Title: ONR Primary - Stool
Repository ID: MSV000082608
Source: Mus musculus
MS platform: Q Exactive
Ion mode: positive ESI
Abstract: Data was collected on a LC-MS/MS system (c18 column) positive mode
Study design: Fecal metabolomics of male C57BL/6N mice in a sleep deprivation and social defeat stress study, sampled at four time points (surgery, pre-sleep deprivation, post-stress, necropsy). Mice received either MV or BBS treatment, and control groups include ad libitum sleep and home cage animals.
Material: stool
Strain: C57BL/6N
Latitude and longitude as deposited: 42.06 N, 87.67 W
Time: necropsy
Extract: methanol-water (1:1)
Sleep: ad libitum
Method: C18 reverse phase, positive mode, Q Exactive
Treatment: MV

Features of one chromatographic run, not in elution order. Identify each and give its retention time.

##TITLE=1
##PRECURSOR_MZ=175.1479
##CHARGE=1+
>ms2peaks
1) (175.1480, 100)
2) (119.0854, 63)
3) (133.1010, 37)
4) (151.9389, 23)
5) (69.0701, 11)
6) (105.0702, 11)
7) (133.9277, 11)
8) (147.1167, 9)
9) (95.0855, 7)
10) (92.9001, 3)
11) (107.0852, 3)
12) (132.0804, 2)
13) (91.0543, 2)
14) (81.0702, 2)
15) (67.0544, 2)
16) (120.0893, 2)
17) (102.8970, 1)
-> The ion is C13H19+. (p = 1.00). Observed at 8.10 min.
Fragment ions: 69.0701: C5H9+; 95.0855: C7H11+ (loss of C6H8); 105.0702: C8H9+ (loss of C5H10); 107.0852: C8H11+ (loss of C5H8); 119.0854: C9H11+ (loss of C4H8); 133.1010: C10H13+ (loss of C3H6); 147.1167: C11H15+ (loss of C2H4); 175.1480: precursor

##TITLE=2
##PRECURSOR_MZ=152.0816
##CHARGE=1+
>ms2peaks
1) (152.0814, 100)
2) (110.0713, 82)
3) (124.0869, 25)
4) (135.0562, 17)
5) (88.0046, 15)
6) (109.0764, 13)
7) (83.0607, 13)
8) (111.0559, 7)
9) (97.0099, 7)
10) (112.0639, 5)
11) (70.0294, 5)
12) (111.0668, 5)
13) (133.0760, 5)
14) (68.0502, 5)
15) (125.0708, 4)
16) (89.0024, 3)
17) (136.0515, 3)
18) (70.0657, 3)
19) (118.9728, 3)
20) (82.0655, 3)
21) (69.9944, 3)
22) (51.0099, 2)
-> The ion is C7H10N3O+. (p = 1.00). Observed at 11.73 min.
Fragment ions: 68.0502: C4H6N+ (loss of C3H4N2O); 70.0294: C3H4NO+ (loss of C4H6N2); 83.0607: C4H7N2+ (loss of C3H3NO); 109.0764: C6H9N2+ (loss of HNCO); 110.0713: C5H8N3+ (loss of C2H2O); 111.0559: C5H7N2O+ (loss of C2H3N); 124.0869: C6H10N3+ (loss of CO); 125.0708: C6H9N2O+ (loss of HCN); 135.0562: C7H7N2O+ (loss of NH3); 152.0814: precursor
Possible structures for C7H11N3O2 [M+H-H2O]+ (probability): 3-amino-4-(1H-imidazol-5-yl)butanoic acid, NC(CC(=O)O)Cc1cnc[nH]1, p=0.30; 1-Methyl-L-histidine, Cn1cnc(CC(N)C(=O)O)c1, p=0.04; other, p=0.66

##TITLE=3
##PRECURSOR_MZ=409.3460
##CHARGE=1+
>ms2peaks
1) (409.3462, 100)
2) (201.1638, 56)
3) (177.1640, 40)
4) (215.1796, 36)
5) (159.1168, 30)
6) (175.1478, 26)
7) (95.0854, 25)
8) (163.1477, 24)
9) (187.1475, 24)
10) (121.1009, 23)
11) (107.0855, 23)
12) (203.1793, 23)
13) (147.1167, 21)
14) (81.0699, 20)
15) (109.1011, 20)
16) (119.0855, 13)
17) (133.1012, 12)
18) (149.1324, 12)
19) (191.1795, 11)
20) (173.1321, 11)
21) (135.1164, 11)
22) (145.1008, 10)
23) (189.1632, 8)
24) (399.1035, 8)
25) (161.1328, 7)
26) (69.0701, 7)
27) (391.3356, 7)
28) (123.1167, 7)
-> The ion is C29H45O+. (p = 1.00). Observed at 8.06 min.
Fragment ions: 69.0701: C5H9+; 81.0699: C6H9+; 95.0854: C7H11+; 107.0855: C8H11+; 109.1011: C8H13+; 119.0855: C9H11+; 121.1009: C9H13+; 123.1167: C9H15+; 133.1012: C10H13+; 135.1164: C10H15+; 145.1008: C11H13+; 147.1167: C11H15+; 149.1324: C11H17+; 159.1168: C12H15+; 161.1328: C12H17+; 163.1477: C12H19+; 173.1321: C13H17+; 175.1478: C13H19+; 177.1640: C13H21+; 187.1475: C14H19+; 189.1632: C14H21+; 191.1795: C14H23+; 201.1638: C15H21+; 203.1793: C15H23+; 215.1796: C16H23+; 391.3356: C29H43+ (loss of H2O); 409.3462: precursor

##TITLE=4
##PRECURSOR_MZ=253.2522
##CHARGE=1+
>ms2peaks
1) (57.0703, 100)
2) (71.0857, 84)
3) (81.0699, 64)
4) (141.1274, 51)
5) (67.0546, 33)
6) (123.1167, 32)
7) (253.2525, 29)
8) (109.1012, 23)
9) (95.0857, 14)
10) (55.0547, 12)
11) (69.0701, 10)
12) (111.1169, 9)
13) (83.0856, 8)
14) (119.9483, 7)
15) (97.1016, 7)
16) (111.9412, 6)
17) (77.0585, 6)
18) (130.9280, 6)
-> The ion is C17H33O+. Class: Fatty Acyls. (p = 1.00). Observed at 8.15 min.
Fragment ions: 55.0547: C4H7+; 57.0703: C4H9+; 67.0546: C5H7+; 69.0701: C5H9+; 71.0857: C5H11+; 81.0699: C6H9+; 83.0856: C6H11+; 95.0857: C7H11+; 97.1016: C7H13+; 109.1012: C8H13+; 111.1169: C8H15+; 123.1167: C9H15+; 141.1274: C9H17O+; 253.2525: precursor

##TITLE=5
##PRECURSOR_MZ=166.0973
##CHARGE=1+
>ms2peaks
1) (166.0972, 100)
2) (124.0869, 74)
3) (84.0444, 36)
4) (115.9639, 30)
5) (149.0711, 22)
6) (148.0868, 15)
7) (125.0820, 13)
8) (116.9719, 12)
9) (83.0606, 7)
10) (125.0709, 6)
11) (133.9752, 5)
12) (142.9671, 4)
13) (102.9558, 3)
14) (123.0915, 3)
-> The ion is C8H12N3O+. (p = 1.00). Observed at 11.72 min.
Fragment ions: 83.0606: C4H7N2+ (loss of C4H5NO); 84.0444: C4H6NO+ (loss of C4H6N2); 124.0869: C6H10N3+ (loss of C2H2O); 125.0709: C6H9N2O+ (loss of C2H3N); 148.0868: C8H10N3+ (loss of H2O); 149.0711: C8H9N2O+ (loss of NH3); 166.0972: precursor

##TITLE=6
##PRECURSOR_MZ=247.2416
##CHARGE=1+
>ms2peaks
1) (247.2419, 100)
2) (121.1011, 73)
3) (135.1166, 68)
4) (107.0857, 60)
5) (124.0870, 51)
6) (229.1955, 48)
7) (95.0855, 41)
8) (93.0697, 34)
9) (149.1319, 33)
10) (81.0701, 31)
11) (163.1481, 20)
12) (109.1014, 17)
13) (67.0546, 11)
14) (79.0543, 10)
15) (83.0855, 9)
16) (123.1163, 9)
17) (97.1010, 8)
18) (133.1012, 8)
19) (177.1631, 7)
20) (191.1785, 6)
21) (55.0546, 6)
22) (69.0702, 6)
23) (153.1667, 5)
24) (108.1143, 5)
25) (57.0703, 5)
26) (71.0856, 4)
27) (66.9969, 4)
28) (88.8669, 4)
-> The ion is C18H31+. (p = 1.00). Observed at 7.97 min.
Fragment ions: 55.0546: C4H7+; 57.0703: C4H9+; 67.0546: C5H7+; 69.0702: C5H9+; 71.0856: C5H11+; 79.0543: C6H7+; 81.0701: C6H9+; 83.0855: C6H11+; 93.0697: C7H9+; 95.0855: C7H11+; 97.1010: C7H13+; 107.0857: C8H11+; 109.1014: C8H13+; 121.1011: C9H13+; 123.1163: C9H15+; 133.1012: C10H13+; 135.1166: C10H15+; 149.1319: C11H17+ (loss of C7H14); 163.1481: C12H19+ (loss of C6H12); 177.1631: C13H21+ (loss of C5H10); 191.1785: C14H23+ (loss of C4H8); 247.2419: precursor

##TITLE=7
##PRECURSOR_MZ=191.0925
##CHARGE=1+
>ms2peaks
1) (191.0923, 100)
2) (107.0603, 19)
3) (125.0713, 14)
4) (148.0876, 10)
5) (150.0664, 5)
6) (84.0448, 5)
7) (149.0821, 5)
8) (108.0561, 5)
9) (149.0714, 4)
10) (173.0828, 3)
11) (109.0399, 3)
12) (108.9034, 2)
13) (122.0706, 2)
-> Likely formula C9H10N4O ([M+H]+, ion C9H11N4O+). (p = 0.86). Observed at 11.74 min.
Fragment ions: 84.0448: C4H6NO+; 107.0603: C6H7N2+ (loss of C3H4N2O); 108.0561: C5H6N3+ (loss of C4H5NO); 109.0399: C5H5N2O+ (loss of C4H6N2); 122.0706: C6H8N3+ (loss of C3H3NO); 125.0713: C6H9N2O+ (loss of C3H2N2); 148.0876: C8H10N3+ (loss of HNCO); 149.0714: C8H9N2O+ (loss of CH2N2); 149.0821: C7H9N4+ (loss of C2H2O); 150.0664: C7H8N3O+ (loss of C2H3N); 173.0828: C9H9N4+ (loss of H2O); 191.0923: precursor

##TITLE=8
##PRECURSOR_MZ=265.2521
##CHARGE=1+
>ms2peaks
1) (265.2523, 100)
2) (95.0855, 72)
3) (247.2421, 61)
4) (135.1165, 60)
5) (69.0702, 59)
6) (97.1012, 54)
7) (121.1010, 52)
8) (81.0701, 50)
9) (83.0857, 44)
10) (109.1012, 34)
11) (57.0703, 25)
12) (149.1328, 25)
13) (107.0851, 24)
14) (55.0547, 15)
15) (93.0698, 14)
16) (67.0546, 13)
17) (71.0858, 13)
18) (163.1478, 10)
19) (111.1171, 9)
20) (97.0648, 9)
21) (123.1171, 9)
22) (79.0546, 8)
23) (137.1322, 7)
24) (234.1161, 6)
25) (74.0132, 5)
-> [M+H-H2O]+ of FA 18:1, C18H34O2; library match, given at the level the spectrum supports. The chain is known only by its carbons and double bonds. Belongs to fatty acid. Observed at 7.96 min.
Fragment ions: 55.0547: C4H7+; 57.0703: C4H9+; 67.0546: C5H7+; 69.0702: C5H9+; 71.0858: C5H11+; 79.0546: C6H7+; 81.0701: C6H9+; 83.0857: C6H11+; 93.0698: C7H9+; 95.0855: C7H11+; 97.0648: C6H9O+; 97.1012: C7H13+; 107.0851: C8H11+; 109.1012: C8H13+; 111.1171: C8H15+; 121.1010: C9H13+; 123.1171: C9H15+; 135.1165: C10H15+; 137.1322: C10H17+; 149.1328: C11H17+; 163.1478: C12H19+; 247.2421: C18H31+ (loss of H2O); 265.2523: precursor

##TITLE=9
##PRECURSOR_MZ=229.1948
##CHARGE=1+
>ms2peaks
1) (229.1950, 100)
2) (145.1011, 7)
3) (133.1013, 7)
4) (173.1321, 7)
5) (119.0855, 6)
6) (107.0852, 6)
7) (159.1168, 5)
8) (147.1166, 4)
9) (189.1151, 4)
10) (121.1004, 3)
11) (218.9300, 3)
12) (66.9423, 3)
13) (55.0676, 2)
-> The ion is C17H25+. (p = 0.93). Observed at 7.96 min.
Fragment ions: 107.0852: C8H11+; 119.0855: C9H11+; 121.1004: C9H13+; 133.1013: C10H13+ (loss of C7H12); 145.1011: C11H13+ (loss of C6H12); 147.1166: C11H15+ (loss of C6H10); 159.1168: C12H15+ (loss of C5H10); 173.1321: C13H17+ (loss of C4H8); 229.1950: precursor
Possible structures (probability): heptadeca-1,7,9,13-tetraen-11-yne, C=CCCCCC=CC=CC#CC=CCCC as [M+H]+, p=0.15; CC(=O)C1=C2C(C)(C)C3CCC2(C3)C(C)(C)CC1 as [M+H-H2O]+, p=0.05; CC1(CO)CCCC2(C)C3=C(C=CCC3)CCC12 as [M+H-H2O]+, p=0.04; other, p=0.76

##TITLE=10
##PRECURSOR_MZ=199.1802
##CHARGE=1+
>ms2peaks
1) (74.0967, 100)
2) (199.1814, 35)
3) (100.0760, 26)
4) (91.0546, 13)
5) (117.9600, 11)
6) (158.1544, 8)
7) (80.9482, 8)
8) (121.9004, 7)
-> Likely formula C11H22N2O ([M+H]+, ion C11H23N2O+). Class: Organic carbonic acids and derivatives. (p = 0.98). Observed at 8.17 min.
Fragment ions: 74.0967: C4H12N+; 91.0546: C7H7+; 100.0760: C5H10NO+ (loss of C6H13N); 158.1544: C9H20NO+ (loss of C2H3N); 199.1814: precursor
Possible structures for C11H22N2O [M+H]+ (probability): 3-cyclohexyl-1,1-diethylurea, CCN(CC)C(=O)NC1CCCCC1, p=0.27; other, p=0.73

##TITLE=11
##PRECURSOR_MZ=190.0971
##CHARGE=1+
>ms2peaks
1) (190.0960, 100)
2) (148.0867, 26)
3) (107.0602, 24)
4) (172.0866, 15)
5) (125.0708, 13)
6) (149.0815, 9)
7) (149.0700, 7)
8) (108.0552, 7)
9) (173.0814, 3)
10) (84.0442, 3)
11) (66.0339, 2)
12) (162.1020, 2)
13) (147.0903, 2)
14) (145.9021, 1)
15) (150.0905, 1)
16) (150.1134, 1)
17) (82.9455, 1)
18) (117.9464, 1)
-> Likely formula C10H11N3O ([M+H]+, ion C10H12N3O+). (p = 0.77). Observed at 11.76 min.
Fragment ions: 66.0339: C4H4N+; 84.0442: C4H6NO+; 107.0602: C6H7N2+ (loss of C4H5NO); 108.0552: C5H6N3+ (loss of C5H6O); 125.0708: C6H9N2O+ (loss of C4H3N); 148.0867: C8H10N3+ (loss of C2H2O); 149.0700: C8H9N2O+ (loss of C2H3N); 162.1020: C9H12N3+ (loss of CO); 172.0866: C10H10N3+ (loss of H2O); 190.0960: precursor
Possible structures for C10H11N3O [M+H]+ (probability): Cc1cc(C)n2c(=O)cc(C)nc2n1 (in silico), p=0.10; other, p=0.90
